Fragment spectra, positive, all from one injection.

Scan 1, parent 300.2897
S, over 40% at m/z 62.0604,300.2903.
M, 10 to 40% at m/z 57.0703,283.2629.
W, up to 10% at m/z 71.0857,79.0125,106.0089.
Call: NAE 16:0, C18H37NO2, [M+H]+; N-acylethanolamine by its class-specific fragments. The spectrum gives chain length, not branching or attachment site. tR 19.5 min.
Assigned peaks: 57.0703 C4H9+; 62.0604 C2H8NO+; 283.2629 C18H35O2+ (loss of NH3); 300.2903 C18H38NO2+ (precursor)

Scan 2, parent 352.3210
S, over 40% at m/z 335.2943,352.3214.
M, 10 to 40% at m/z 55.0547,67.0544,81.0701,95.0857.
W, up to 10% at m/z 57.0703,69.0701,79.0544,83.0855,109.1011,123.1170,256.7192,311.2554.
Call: Composition C22H42NO2+; not identified further. tR 19.5 min.
Assigned peaks: 55.0547 C4H7+; 57.0703 C4H9+; 67.0544 C5H7+; 69.0701 C5H9+; 79.0544 C6H7+; 81.0701 C6H9+; 83.0855 C6H11+; 95.0857 C7H11+; 109.1011 C8H13+; 123.1170 C9H15+; 335.2943 C22H39O2+ (loss of NH3); 352.3214 C22H42NO2+ (precursor)

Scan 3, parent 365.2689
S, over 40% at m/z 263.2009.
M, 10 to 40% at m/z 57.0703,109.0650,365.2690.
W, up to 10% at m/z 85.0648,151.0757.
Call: Composition C22H37O4+; not identified further. tR 19.6 min.
Assigned peaks: 57.0703 C4H9+; 109.0650 C7H9O+; 151.0757 C9H11O2+; 263.2009 C17H27O2+ (loss of C5H10O2); 365.2690 C22H37O4+ (precursor)

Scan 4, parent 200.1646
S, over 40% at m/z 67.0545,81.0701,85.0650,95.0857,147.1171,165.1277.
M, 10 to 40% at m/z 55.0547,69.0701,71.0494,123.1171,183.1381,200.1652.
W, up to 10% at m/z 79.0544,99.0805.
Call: Composition C11H22NO2+; not identified further. tR 19.6 min.
Assigned peaks: 55.0547 C4H7+ (loss of C7H15NO2); 67.0545 C5H7+ (loss of C6H15NO2); 69.0701 C5H9+ (loss of C6H13NO2); 71.0494 C4H7O+ (loss of C7H15NO); 79.0544 C6H7+ (loss of C5H15NO2); 81.0701 C6H9+ (loss of C5H13NO2); 85.0650 C5H9O+ (loss of C6H13NO); 95.0857 C7H11+ (loss of C4H11NO2); 99.0805 C6H11O+ (loss of C5H11NO); 123.1171 C9H15+ (loss of C2H7NO2); 147.1171 C11H15+ (loss of 2 H2O + NH3); 165.1277 C11H17O+ (loss of H2O + NH3); 183.1381 C11H19O2+ (loss of NH3); 200.1652 C11H22NO2+ (precursor)

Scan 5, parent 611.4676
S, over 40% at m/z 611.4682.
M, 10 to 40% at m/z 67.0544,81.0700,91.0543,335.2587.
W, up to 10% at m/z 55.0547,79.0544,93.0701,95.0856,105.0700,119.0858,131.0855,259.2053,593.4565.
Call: Composition C39H63O5+; not identified further. tR 19.7 min.
Assigned peaks: 55.0547 C4H7+; 67.0544 C5H7+; 79.0544 C6H7+; 81.0700 C6H9+; 91.0543 C7H7+; 93.0701 C7H9+; 95.0856 C7H11+; 105.0700 C8H9+; 119.0858 C9H11+; 131.0855 C10H11+; 259.2053 C18H27O+; 335.2587 C21H35O3+; 593.4565 C39H61O4+ (loss of H2O); 611.4682 C39H63O5+ (precursor)

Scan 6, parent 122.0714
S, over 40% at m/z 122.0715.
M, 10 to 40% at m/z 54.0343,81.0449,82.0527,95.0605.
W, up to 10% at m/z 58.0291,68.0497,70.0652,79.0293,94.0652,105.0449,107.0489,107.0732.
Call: Composition C6H8N3+; not identified further. tR 19.7 min.
Assigned peaks: 54.0343 C3H4N+ (loss of C3H4N2); 68.0497 C4H6N+ (loss of C2H2N2); 81.0449 C4H5N2+ (loss of C2H3N); 95.0605 C5H7N2+ (loss of HCN); 105.0449 C6H5N2+ (loss of NH3); 122.0715 C6H8N3+ (precursor)

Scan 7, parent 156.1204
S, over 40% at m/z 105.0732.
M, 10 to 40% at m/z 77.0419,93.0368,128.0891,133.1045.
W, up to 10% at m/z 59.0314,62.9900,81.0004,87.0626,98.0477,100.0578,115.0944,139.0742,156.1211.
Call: Not annotated. tR 19.7 min.

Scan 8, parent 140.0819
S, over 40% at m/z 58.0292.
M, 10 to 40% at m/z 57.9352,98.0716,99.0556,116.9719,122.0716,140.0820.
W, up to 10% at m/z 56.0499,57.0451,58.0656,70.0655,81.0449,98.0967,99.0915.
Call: Composition C6H10N3O+; not identified further. tR 19.7 min.
Assigned peaks: 57.0451 C2H5N2+ (loss of C4H5NO); 58.0292 C2H4NO+ (loss of C4H6N2); 81.0449 C4H5N2+ (loss of C2H5NO); 98.0716 C4H8N3+ (loss of C2H2O); 99.0556 C4H7N2O+ (loss of C2H3N); 122.0716 C6H8N3+ (loss of H2O); 140.0820 C6H10N3O+ (precursor)

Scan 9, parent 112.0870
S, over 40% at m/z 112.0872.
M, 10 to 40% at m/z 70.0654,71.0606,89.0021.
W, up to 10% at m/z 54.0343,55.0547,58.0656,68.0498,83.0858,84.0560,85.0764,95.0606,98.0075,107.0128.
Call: Composition C5H10N3+; not identified further. Likely class: Azoles. tR 19.8 min.
Assigned peaks: 54.0343 C3H4N+ (loss of C2H6N2); 55.0547 C4H7+ (loss of CH3N3); 58.0656 C3H8N+ (loss of C2H2N2); 68.0498 C4H6N+ (loss of CH4N2); 70.0654 C4H8N+ (loss of CH2N2); 71.0606 C3H7N2+ (loss of C2H3N); 84.0560 C3H6N3+ (loss of C2H4); 85.0764 C4H9N2+ (loss of HCN); 95.0606 C5H7N2+ (loss of NH3); 112.0872 C5H10N3+ (precursor)

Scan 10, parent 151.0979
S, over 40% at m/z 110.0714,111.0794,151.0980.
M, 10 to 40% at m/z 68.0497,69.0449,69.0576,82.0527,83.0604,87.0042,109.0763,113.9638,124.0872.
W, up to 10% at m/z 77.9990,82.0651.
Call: Composition C7H11N4+; not identified further. tR 19.9 min.
Assigned peaks: 68.0497 C4H6N+ (loss of C3H5N3); 69.0449 C3H5N2+ (loss of C4H6N2); 82.0651 C5H8N+ (loss of C2H3N3); 83.0604 C4H7N2+ (loss of C3H4N2); 109.0763 C6H9N2+ (loss of CH2N2); 110.0714 C5H8N3+ (loss of C2H3N); 124.0872 C6H10N3+ (loss of HCN); 151.0980 C7H11N4+ (precursor)

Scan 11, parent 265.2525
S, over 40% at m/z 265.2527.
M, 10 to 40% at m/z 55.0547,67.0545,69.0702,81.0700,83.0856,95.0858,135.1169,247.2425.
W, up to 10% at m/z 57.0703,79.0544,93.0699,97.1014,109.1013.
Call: C18H34O2, seen as [M+H-H2O]+: FA 18:1. tR 20.0 min.
Assigned peaks: 55.0547 C4H7+; 57.0703 C4H9+; 67.0545 C5H7+ (loss of C13H26O); 69.0702 C5H9+ (loss of C13H24O); 79.0544 C6H7+ (loss of C12H26O); 81.0700 C6H9+ (loss of C12H24O); 83.0856 C6H11+ (loss of C12H22O); 93.0699 C7H9+ (loss of C11H24O); 95.0858 C7H11+ (loss of C11H22O); 97.1014 C7H13+ (loss of C11H20O); 109.1013 C8H13+ (loss of C10H20O); 135.1169 C10H15+ (loss of C8H18O); 247.2425 C18H31+ (loss of H2O); 265.2527 C18H33O+ (precursor)

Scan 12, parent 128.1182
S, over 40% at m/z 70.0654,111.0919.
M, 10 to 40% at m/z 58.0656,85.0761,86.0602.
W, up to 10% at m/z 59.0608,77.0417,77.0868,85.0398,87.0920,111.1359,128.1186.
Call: C6H14N3+; most likely C6H13N3 as [M+H]+. No structure assigned. tR 20.0 min.
Structure candidates for C6H13N3 [M+H]+, most likely first: 2-(2-methyl-4,5-dihydroimidazol-1-yl)ethanamine, CC1=NCCN1CCN: 0.23; (2-methyl-1,4,5,6-tetrahydropyrimidin-6-yl)methanamine, CC1=NCCC(CN)N1: 0.06; 2,6-dimethyl-1,4,5,6-tetrahydropyrimidin-4-amine, CC1=NC(N)CC(C)N1: 0.04; not listed: 0.67
Assigned peaks: 58.0656 C3H8N+ (loss of C3H6N2); 59.0608 C2H7N2+ (loss of C4H7N); 70.0654 C4H8N+ (loss of C2H6N2); 85.0761 C4H9N2+ (loss of C2H5N); 87.0920 C4H11N2+ (loss of C2H3N); 111.0919 C6H11N2+ (loss of NH3); 128.1186 C6H14N3+ (precursor)

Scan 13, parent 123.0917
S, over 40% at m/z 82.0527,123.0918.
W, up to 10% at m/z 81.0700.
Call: Composition C7H11N2+; not identified further. tR 20.0 min.
Structure candidates for C7H10N2 [M+H]+, most likely first: N-prop-2-enyl-1H-pyrrol-2-amine, C=CCNc1ccc[nH]1: 0.07; 5-but-3-enyl-1H-imidazole, C=CCCc1cnc[nH]1: 0.06; not listed: 0.87

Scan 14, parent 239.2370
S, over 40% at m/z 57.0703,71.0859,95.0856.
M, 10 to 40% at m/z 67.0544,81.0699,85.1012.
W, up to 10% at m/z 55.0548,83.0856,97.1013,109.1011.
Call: Composition C16H31O+; not identified further. tR 20.1 min.
Assigned peaks: 55.0548 C4H7+ (loss of C12H24O); 57.0703 C4H9+ (loss of C12H22O); 67.0544 C5H7+ (loss of C11H24O); 71.0859 C5H11+ (loss of C11H20O); 81.0699 C6H9+ (loss of C10H22O); 83.0856 C6H11+ (loss of C10H20O); 85.1012 C6H13+ (loss of C10H18O); 95.0856 C7H11+ (loss of C9H20O); 97.1013 C7H13+ (loss of C9H18O); 109.1011 C8H13+ (loss of C8H18O)

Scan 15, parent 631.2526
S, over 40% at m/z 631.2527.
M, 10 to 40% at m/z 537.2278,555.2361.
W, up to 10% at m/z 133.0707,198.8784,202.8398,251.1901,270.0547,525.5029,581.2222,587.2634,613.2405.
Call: Formula only (level 4): C30H36F2N6O5S, [M+H]+. tR 20.1 min.
Assigned peaks: 251.1901 C10H27N4OS+; 555.2361 C28H33F2N6O2S+ (loss of C2H4O3); 581.2222 C30H34FN4O5S+ (loss of H3FN2); 587.2634 C29H37F2N6O3S+ (loss of CO2); 613.2405 C30H35F2N6O4S+ (loss of H2O); 631.2527 C30H37F2N6O5S+ (precursor)

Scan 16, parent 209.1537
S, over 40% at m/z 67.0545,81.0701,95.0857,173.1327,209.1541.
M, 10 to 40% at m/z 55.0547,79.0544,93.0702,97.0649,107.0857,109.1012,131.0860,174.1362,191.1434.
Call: Composition C13H21O2+; not identified further. tR 20.3 min.
Assigned peaks: 55.0547 C4H7+ (loss of C9H14O2); 67.0545 C5H7+ (loss of C8H14O2); 79.0544 C6H7+ (loss of C7H14O2); 81.0701 C6H9+ (loss of C7H12O2); 93.0702 C7H9+ (loss of C6H12O2); 95.0857 C7H11+ (loss of C6H10O2); 97.0649 C6H9O+ (loss of C7H12O); 107.0857 C8H11+ (loss of C5H10O2); 109.1012 C8H13+ (loss of C5H8O2); 131.0860 C10H11+ (loss of C3H10O2); 173.1327 C13H17+ (loss of 2 H2O); 191.1434 C13H19O+ (loss of H2O); 209.1541 C13H21O2+ (precursor)

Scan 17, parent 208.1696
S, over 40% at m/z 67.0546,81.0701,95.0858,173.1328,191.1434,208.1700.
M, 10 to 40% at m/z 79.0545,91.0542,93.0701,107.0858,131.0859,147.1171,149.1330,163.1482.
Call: Composition C13H22NO+; not identified further. tR 20.3 min.
Assigned peaks: 67.0546 C5H7+ (loss of C8H15NO); 79.0545 C6H7+ (loss of C7H15NO); 81.0701 C6H9+ (loss of C7H13NO); 91.0542 C7H7+ (loss of C6H15NO); 93.0701 C7H9+ (loss of C6H13NO); 95.0858 C7H11+ (loss of C6H11NO); 107.0858 C8H11+ (loss of C5H11NO); 131.0859 C10H11+ (loss of C3H11NO); 147.1171 C11H15+ (loss of C2H7NO); 149.1330 C11H17+ (loss of C2H5NO); 163.1482 C12H19+ (loss of CH3NO); 173.1328 C13H17+ (loss of H2O + NH3); 191.1434 C13H19O+ (loss of NH3); 208.1700 C13H22NO+ (precursor)

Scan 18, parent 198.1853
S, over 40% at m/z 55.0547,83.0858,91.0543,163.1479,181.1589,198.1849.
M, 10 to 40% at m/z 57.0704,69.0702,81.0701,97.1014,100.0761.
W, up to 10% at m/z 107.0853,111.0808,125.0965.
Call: Composition C12H24NO+; not identified further. tR 20.3 min.
Structure candidates for C12H25NO2 [M+H-H2O]+, most likely first: 3-hydroxydodecanamide, CCCCCCCCCC(O)CC(N)=O: 0.07; CCCCCCC(O)CCCCC(N)=O (in silico): 0.03; not listed: 0.90
Assigned peaks: 55.0547 C4H7+ (loss of C8H17NO); 57.0704 C4H9+ (loss of C8H15NO); 69.0702 C5H9+ (loss of C7H15NO); 81.0701 C6H9+ (loss of C6H15NO); 83.0858 C6H11+ (loss of C6H13NO); 91.0543 C7H7+ (loss of C5H17NO); 97.1014 C7H13+ (loss of C5H11NO); 100.0761 C5H10NO+ (loss of C7H14); 107.0853 C8H11+ (loss of C4H13NO); 111.0808 C7H11O+ (loss of C5H13N); 125.0965 C8H13O+ (loss of C4H11N); 163.1479 C12H19+ (loss of H2O + NH3); 181.1589 C12H21O+ (loss of NH3); 198.1849 C12H24NO+ (precursor)

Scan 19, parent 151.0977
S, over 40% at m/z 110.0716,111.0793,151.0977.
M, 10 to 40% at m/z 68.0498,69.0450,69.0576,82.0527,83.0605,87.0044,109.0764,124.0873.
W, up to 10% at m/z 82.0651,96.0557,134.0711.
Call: Composition C7H11N4+; not identified further. tR 20.3 min.
Assigned peaks: 68.0498 C4H6N+ (loss of C3H5N3); 69.0450 C3H5N2+ (loss of C4H6N2); 82.0651 C5H8N+ (loss of C2H3N3); 83.0605 C4H7N2+ (loss of C3H4N2); 96.0557 C4H6N3+ (loss of C3H5N); 109.0764 C6H9N2+ (loss of CH2N2); 110.0716 C5H8N3+ (loss of C2H3N); 124.0873 C6H10N3+ (loss of HCN); 134.0711 C7H8N3+ (loss of NH3); 151.0977 C7H11N4+ (precursor)

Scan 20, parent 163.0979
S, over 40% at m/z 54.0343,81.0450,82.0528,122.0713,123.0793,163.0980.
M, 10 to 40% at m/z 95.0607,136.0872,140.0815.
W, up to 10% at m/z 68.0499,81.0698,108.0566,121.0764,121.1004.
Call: Composition C8H11N4+; not identified further. tR 20.4 min.
Assigned peaks: 54.0343 C3H4N+ (loss of C5H7N3); 81.0450 C4H5N2+ (loss of C4H6N2); 95.0607 C5H7N2+ (loss of C3H4N2); 122.0713 C6H8N3+ (loss of C2H3N); 123.0793 C6H9N3+•; 136.0872 C7H10N3+ (loss of HCN); 163.0980 C8H11N4+ (precursor)

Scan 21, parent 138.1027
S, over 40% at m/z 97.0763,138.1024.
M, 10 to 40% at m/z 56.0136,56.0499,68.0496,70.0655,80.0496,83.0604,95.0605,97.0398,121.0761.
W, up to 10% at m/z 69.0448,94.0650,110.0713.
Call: Composition C7H12N3+; not identified further. tR 20.4 min.
Assigned peaks: 56.0499 C3H6N+ (loss of C4H6N2); 68.0496 C4H6N+ (loss of C3H6N2); 69.0448 C3H5N2+ (loss of C4H7N); 70.0655 C4H8N+ (loss of C3H4N2); 80.0496 C5H6N+ (loss of C2H6N2); 83.0604 C4H7N2+ (loss of C3H5N); 94.0650 C6H8N+ (loss of CH4N2); 95.0605 C5H7N2+ (loss of C2H5N); 97.0763 C5H9N2+ (loss of C2H3N); 110.0713 C5H8N3+ (loss of C2H4); 121.0761 C7H9N2+ (loss of NH3); 138.1024 C7H12N3+ (precursor)

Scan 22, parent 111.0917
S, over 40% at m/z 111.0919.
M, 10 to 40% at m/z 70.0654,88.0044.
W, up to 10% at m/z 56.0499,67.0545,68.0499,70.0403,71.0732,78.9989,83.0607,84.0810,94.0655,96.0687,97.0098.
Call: Composition C6H11N2+; not identified further. tR 20.5 min.
Assigned peaks: 56.0499 C3H6N+ (loss of C3H5N); 68.0499 C4H6N+ (loss of C2H5N); 70.0654 C4H8N+ (loss of C2H3N); 83.0607 C4H7N2+ (loss of C2H4); 84.0810 C5H10N+ (loss of HCN); 94.0655 C6H8N+ (loss of NH3); 111.0919 C6H11N2+ (precursor)

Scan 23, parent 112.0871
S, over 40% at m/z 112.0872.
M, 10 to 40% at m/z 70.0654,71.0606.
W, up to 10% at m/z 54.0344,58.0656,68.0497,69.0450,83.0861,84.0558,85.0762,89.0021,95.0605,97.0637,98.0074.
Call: Composition C5H10N3+; not identified further. tR 20.5 min.
Assigned peaks: 54.0344 C3H4N+ (loss of C2H6N2); 58.0656 C3H8N+ (loss of C2H2N2); 68.0497 C4H6N+ (loss of CH4N2); 69.0450 C3H5N2+ (loss of C2H5N); 70.0654 C4H8N+ (loss of CH2N2); 71.0606 C3H7N2+ (loss of C2H3N); 84.0558 C3H6N3+ (loss of C2H4); 85.0762 C4H9N2+ (loss of HCN); 95.0605 C5H7N2+ (loss of NH3); 112.0872 C5H10N3+ (precursor)

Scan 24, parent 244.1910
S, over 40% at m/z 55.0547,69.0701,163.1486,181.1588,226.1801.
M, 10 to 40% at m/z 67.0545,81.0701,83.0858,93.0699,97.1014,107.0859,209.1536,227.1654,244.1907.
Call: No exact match. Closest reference: Brassylic acid, O=C(O)CCCCCCCCCCCC(=O)O ([M+H]+ 245.1747), shifted by -0.9840 (+HN -O). Formula C13H25NO3, [M+H]+. Reads as O replaced by NH (such as acid to amide). The formula is firmer than the structure. tR 20.6 min.
Assigned peaks: 55.0547 C4H7+ (loss of C9H19NO3); 67.0545 C5H7+ (loss of C8H19NO3); 69.0701 C5H9+ (loss of C8H17NO3); 81.0701 C6H9+ (loss of C7H17NO3); 83.0858 C6H11+ (loss of C7H15NO3); 93.0699 C7H9+ (loss of C6H17NO3); 97.1014 C7H13+ (loss of C6H13NO3); 107.0859 C8H11+ (loss of C5H15NO3); 163.1486 C12H19+ (loss of CH7NO3); 181.1588 C12H21O+ (loss of CH5NO2); 209.1536 C13H21O2+ (loss of H2O + NH3); 226.1801 C13H24NO2+ (loss of H2O); 227.1654 C13H23O3+ (loss of NH3); 244.1907 C13H26NO3+ (precursor)

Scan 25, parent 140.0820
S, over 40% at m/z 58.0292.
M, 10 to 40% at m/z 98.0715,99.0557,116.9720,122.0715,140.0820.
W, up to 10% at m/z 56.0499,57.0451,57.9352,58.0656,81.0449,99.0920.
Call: Composition C6H10N3O+; not identified further. tR 20.6 min.
Assigned peaks: 56.0499 C3H6N+ (loss of C3H4N2O); 57.0451 C2H5N2+ (loss of C4H5NO); 58.0292 C2H4NO+ (loss of C4H6N2); 98.0715 C4H8N3+ (loss of C2H2O); 99.0557 C4H7N2O+ (loss of C2H3N); 122.0715 C6H8N3+ (loss of H2O); 140.0820 C6H10N3O+ (precursor)

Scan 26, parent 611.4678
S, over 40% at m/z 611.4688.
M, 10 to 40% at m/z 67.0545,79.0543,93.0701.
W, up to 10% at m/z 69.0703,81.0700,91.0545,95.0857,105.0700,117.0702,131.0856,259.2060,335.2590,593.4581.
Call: Composition C39H63O5+; not identified further. tR 20.6 min.
Assigned peaks: 67.0545 C5H7+; 69.0703 C5H9+; 79.0543 C6H7+; 81.0700 C6H9+; 91.0545 C7H7+; 93.0701 C7H9+; 95.0857 C7H11+; 105.0700 C8H9+; 117.0702 C9H9+; 131.0856 C10H11+; 259.2060 C18H27O+; 335.2590 C21H35O3+; 593.4581 C39H61O4+ (loss of H2O); 611.4688 C39H63O5+ (precursor)

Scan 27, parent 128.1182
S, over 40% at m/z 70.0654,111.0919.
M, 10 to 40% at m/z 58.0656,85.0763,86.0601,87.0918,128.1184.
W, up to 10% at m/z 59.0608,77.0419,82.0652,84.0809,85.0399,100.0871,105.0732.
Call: C6H14N3+; most likely C6H13N3 as [M+H]+. No structure assigned. tR 20.7 min.
Structure candidates for C6H13N3 [M+H]+, most likely first: 2-(2-methyl-4,5-dihydroimidazol-1-yl)ethanamine, CC1=NCCN1CCN: 0.23; (2-methyl-1,4,5,6-tetrahydropyrimidin-6-yl)methanamine, CC1=NCCC(CN)N1: 0.06; 2,6-dimethyl-1,4,5,6-tetrahydropyrimidin-4-amine, CC1=NC(N)CC(C)N1: 0.04; not listed: 0.67
Assigned peaks: 58.0656 C3H8N+ (loss of C3H6N2); 59.0608 C2H7N2+ (loss of C4H7N); 70.0654 C4H8N+ (loss of C2H6N2); 85.0763 C4H9N2+ (loss of C2H5N); 87.0918 C4H11N2+ (loss of C2H3N); 100.0871 C4H10N3+ (loss of C2H4); 111.0919 C6H11N2+ (loss of NH3); 128.1184 C6H14N3+ (precursor)

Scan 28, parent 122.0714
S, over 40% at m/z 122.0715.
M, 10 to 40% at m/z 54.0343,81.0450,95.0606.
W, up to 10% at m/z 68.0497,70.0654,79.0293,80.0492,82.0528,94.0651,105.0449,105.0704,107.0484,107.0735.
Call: Composition C6H8N3+; not identified further. tR 20.7 min.
Assigned peaks: 54.0343 C3H4N+ (loss of C3H4N2); 68.0497 C4H6N+ (loss of C2H2N2); 81.0450 C4H5N2+ (loss of C2H3N); 95.0606 C5H7N2+ (loss of HCN); 105.0449 C6H5N2+ (loss of NH3); 122.0715 C6H8N3+ (precursor)

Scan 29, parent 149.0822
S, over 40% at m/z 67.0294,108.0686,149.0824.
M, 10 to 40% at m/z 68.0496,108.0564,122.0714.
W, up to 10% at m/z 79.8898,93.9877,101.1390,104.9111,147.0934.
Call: Composition C7H9N4+; not identified further. tR 21.1 min.
Assigned peaks: 67.0294 C3H3N2+ (loss of C4H6N2); 68.0496 C4H6N+ (loss of C3H3N3); 108.0564 C5H6N3+ (loss of C2H3N); 108.0686 C6H8N2+•; 122.0714 C6H8N3+ (loss of HCN); 149.0824 C7H9N4+ (precursor)

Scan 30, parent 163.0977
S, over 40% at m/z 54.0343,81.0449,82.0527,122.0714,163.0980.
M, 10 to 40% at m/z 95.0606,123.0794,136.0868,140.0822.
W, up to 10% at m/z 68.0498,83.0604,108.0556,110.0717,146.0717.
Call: Composition C8H11N4+; not identified further. tR 21.1 min.
Assigned peaks: 54.0343 C3H4N+ (loss of C5H7N3); 68.0498 C4H6N+ (loss of C4H5N3); 81.0449 C4H5N2+ (loss of C4H6N2); 83.0604 C4H7N2+ (loss of C4H4N2); 95.0606 C5H7N2+ (loss of C3H4N2); 108.0556 C5H6N3+ (loss of C3H5N); 122.0714 C6H8N3+ (loss of C2H3N); 123.0794 C6H9N3+•; 136.0868 C7H10N3+ (loss of HCN); 163.0980 C8H11N4+ (precursor)

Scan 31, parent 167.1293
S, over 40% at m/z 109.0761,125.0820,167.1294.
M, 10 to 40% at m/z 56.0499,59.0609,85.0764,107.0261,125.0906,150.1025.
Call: Composition C8H15N4+; not identified further. tR 21.2 min.
Assigned peaks: 56.0499 C3H6N+ (loss of C5H9N3); 59.0609 C2H7N2+ (loss of C6H8N2); 85.0764 C4H9N2+ (loss of C4H6N2); 109.0761 C6H9N2+ (loss of C2H6N2); 125.0820 C5H9N4+ (loss of C3H6); 150.1025 C8H12N3+ (loss of NH3); 167.1294 C8H15N4+ (precursor)

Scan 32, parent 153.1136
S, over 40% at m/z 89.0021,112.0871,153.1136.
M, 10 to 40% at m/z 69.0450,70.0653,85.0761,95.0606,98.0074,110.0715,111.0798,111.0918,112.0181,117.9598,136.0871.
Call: Composition C7H13N4+; not identified further. tR 21.2 min.
Assigned peaks: 69.0450 C3H5N2+ (loss of C4H8N2); 70.0653 C4H8N+ (loss of C3H5N3); 85.0761 C4H9N2+ (loss of C3H4N2); 95.0606 C5H7N2+ (loss of C2H6N2); 110.0715 C5H8N3+ (loss of C2H5N); 111.0918 C6H11N2+ (loss of CH2N2); 112.0871 C5H10N3+ (loss of C2H3N); 136.0871 C7H10N3+ (loss of NH3); 153.1136 C7H13N4+ (precursor)

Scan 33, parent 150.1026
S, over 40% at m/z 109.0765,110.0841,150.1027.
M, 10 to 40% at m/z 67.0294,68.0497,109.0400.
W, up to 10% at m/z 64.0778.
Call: Composition C8H12N3+; not identified further. tR 21.2 min.
Assigned peaks: 67.0294 C3H3N2+ (loss of C5H9N); 68.0497 C4H6N+ (loss of C4H6N2); 109.0765 C6H9N2+ (loss of C2H3N); 150.1027 C8H12N3+ (precursor)

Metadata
Mass spectrometer: Thermo Q-Exactive Focus
Run type: pooled QC
Study: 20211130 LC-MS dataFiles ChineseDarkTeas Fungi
Tags: Chinese dark teas, fungi
